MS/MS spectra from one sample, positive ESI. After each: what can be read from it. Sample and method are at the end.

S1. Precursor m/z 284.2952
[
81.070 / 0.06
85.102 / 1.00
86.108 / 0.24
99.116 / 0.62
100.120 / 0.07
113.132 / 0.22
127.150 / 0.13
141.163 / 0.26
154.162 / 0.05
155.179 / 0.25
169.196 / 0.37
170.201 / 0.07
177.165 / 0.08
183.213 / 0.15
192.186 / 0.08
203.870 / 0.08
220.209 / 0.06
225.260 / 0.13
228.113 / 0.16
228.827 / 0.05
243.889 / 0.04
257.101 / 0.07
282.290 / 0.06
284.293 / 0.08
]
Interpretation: Ion formula C18H38NO+; adduct and structure open. Observed at 482 s.
Peaks:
- 183.213 = C13H27+
- 169.196 = C12H25+
- 155.179 = C11H23+
- 141.163 = C10H21+
- 113.132 = C8H17+
- 99.116 = C7H15+
- 85.102 = C6H13+
- 81.070 = C6H9+

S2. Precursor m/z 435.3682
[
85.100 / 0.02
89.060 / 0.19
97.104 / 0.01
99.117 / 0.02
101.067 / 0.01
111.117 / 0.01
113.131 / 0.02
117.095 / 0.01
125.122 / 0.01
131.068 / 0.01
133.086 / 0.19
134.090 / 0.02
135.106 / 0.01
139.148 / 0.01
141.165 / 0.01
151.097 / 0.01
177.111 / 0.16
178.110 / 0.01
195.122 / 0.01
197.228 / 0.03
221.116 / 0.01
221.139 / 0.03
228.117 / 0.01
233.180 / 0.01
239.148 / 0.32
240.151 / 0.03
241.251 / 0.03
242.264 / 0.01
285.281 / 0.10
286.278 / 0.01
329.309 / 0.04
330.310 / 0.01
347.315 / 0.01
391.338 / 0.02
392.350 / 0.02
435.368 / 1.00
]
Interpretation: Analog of Laureth-5 (CCCCCCCCCCCCOCCOCCOCCOCCOCCO); mass difference +28.0313, +C2H4. That gives C24H50O6 ([M+H]+). The formula is firmer than the structure. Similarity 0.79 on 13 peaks. Observed at 444 s.
Peaks:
- 435.368 = C24H51O6+ precursor
- 239.148 = C10H23O6+
- 197.228 = C14H29+
- 195.122 = C8H19O5+
- 151.097 = C6H15O4+
- 141.165 = C10H21+
- 139.148 = C10H19+
- 113.131 = C8H17+
- 111.117 = C8H15+
- 99.117 = C7H15+
- 85.100 = C6H13+

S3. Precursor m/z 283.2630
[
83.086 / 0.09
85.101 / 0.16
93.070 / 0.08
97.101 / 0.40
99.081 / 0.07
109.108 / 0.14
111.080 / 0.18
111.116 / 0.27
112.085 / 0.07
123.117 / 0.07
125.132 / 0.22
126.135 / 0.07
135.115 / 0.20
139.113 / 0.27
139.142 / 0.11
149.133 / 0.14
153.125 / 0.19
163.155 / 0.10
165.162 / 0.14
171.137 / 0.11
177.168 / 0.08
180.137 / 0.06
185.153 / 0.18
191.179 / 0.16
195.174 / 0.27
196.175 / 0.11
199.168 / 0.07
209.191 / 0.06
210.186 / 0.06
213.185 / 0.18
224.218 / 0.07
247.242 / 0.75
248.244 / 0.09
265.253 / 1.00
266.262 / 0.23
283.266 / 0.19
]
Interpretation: Likely formula C18H34O2 ([M+H]+, ion C18H35O2+). Observed at 466 s.
Peaks:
- 265.253 = C18H33O+ (loss of H2O)
- 247.242 = C18H31+ (loss of 2 H2O)
- 213.185 = C13H25O2+ (loss of C5H10)
- 209.191 = C14H25O+ (loss of C4H10O)
- 199.168 = C12H23O2+ (loss of C6H12)
- 195.174 = C13H23O+ (loss of C5H12O)
- 185.153 = C11H21O2+ (loss of C7H14)
- 171.137 = C10H19O2+
- 165.162 = C12H21+
- 149.133 = C11H17+
- 139.113 = C9H15O+
- 125.132 = C9H17+
- 123.117 = C9H15+
- 111.116 = C8H15+
- 111.080 = C7H11O+
- 99.081 = C6H11O+
- 97.101 = C7H13+
- 93.070 = C7H9+
- 85.101 = C6H13+
- 83.086 = C6H11+

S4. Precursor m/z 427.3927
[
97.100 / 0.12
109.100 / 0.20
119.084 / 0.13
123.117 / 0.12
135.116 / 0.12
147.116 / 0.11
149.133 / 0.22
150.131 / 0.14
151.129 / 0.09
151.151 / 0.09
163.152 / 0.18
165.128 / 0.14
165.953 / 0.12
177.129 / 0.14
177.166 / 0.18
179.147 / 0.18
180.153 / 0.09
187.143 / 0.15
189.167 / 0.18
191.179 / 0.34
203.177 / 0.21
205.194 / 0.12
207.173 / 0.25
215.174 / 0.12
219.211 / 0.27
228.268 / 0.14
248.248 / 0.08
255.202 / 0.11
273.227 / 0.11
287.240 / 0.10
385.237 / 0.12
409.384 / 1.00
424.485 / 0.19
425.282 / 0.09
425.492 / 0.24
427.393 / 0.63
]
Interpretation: Ion formula C30H51O+; adduct and structure open. Observed at 480 s.
Candidates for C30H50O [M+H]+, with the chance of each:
- cycloartenol, CC(C)=CCCC(C)C1CCC2(C)C3CCC4C(C)(C)C(O)CCC45CC35CCC12C: 0.10
- CC(C)=CCCC(C)C1CCC2(C)C3CC=C4C(C)(C)C(O)CCC4(C)C3CCC12C: 0.03
- beta-amyrin, CC1(C)CCC2(C)CCC3(C)C(=CCC4C5(C)CCC(O)C(C)(C)C5CCC43C)C2C1: 0.03
- none of these: 0.84
Peaks:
- 427.393 = C30H51O+ precursor
- 409.384 = C30H49+ (loss of H2O)
- 219.211 = C16H27+
- 207.173 = C14H23O+
- 205.194 = C15H25+
- 203.177 = C15H23+
- 191.179 = C14H23+
- 177.129 = C12H17O+
- 165.128 = C11H17O+
- 149.133 = C11H17+
- 147.116 = C11H15+
- 135.116 = C10H15+
- 123.117 = C9H15+
- 119.084 = C9H11+
- 109.100 = C8H13+
- 97.100 = C7H13+

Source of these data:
Species: Homo sapiens
Acquired on: maXis
Study design: Skin swab extracts from human subjects, including lesions, were analysed by LC-MS/MS for untargeted metabolomics. Swabs were arranged on two plates, with blanks, pooled QCs, saline and lotion controls.
Preparation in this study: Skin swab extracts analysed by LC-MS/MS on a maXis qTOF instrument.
Material: skin swab extract
Dataset: skin swabs
Keywords: skin swabs, lesions
Repository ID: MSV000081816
